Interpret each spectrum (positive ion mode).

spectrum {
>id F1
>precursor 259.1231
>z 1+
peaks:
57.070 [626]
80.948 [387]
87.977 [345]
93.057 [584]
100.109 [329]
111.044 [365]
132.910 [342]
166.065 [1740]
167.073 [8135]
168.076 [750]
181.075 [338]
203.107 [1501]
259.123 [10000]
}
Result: Likely formula C18H14N2 ([M+H]+, ion C18H15N2+). Class: Indoles and derivatives. Retention 304 s.
Candidates for C18H14N2 [M+H]+, with the chance of each: N-phenylcarbazol-9-amine, c1ccc(Nn2c3ccccc3c3ccccc32)cc1: 0.39 | none of these: 0.61
Assigned peaks: 259.123: precursor | 181.075: C12H9N2+ (loss of C6H6) | 167.073: C12H9N+• | 166.065: C12H8N+ (loss of C6H7N)

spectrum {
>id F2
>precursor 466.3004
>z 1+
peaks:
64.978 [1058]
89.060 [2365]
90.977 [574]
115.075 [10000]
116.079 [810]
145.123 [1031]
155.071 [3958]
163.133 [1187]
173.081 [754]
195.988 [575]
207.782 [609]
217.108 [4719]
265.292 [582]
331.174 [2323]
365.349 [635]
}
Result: Likely formula C22H40O9 ([M+NH4]+, ion C22H44NO9+). Retention 306 s.
Candidates for C22H40O9 [M+NH4]+, with the chance of each: CCCCOCCOCCOC(=O)CCCCC(=O)OCCOCCOC(=O)CCC (in silico): 0.13 | none of these: 0.87
Assigned peaks: 217.108: C10H17O5+ | 173.081: C8H13O4+ | 163.133: C8H19O3+ | 155.071: C8H11O3+ | 145.123: C8H17O2+ | 115.075: C6H11O2+ | 89.060: C4H9O2+

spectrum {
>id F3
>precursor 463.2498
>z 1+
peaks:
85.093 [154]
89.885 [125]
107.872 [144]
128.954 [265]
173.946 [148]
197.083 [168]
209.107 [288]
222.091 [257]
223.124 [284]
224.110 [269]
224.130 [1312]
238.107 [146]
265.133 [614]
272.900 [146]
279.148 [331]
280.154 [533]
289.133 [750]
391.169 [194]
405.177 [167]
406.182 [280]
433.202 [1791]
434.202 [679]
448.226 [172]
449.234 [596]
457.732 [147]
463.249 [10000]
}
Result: Ion formula C30H31N4O+; adduct and structure open. Retention 282 s.
Assigned peaks: 463.249: precursor | 449.234: C29H29N4O+ (loss of CH2) | 433.202: C28H25N4O+ (loss of C2H6) | 391.169: C26H21N3O+• | 289.133: C19H17N2O+ | 279.148: C18H19N2O+ | 265.133: C17H17N2O+ | 224.130: C15H16N2+• | 223.124: C15H15N2+ | 222.091: C15H12NO+ | 209.107: C14H13N2+

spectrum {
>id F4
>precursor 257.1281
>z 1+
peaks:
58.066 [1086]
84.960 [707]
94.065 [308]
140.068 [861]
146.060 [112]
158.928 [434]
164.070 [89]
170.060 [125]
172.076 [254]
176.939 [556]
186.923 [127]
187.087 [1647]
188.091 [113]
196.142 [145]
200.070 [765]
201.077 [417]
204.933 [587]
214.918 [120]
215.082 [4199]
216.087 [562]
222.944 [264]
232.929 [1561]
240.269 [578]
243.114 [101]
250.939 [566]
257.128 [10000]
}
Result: Ion formula C15H17N2O2+; adduct and structure open. Retention 259 s.
Assigned peaks: 257.128: precursor | 215.082: C12H11N2O2+ (loss of C3H6) | 200.070: C12H10NO2+ (loss of C3H7N) | 187.087: C11H11N2O+ (loss of C4H6O) | 172.076: C11H10NO+ (loss of C4H7NO) | 94.065: C6H8N+ | 58.066: C3H8N+

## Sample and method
Instrument: Q Exactive
Study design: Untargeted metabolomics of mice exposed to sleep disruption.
This injection: method: C18 reversed-phase UHPLC, positive mode, Q Exactive; run type: blank
Dataset: ONR MouseStudy
Repository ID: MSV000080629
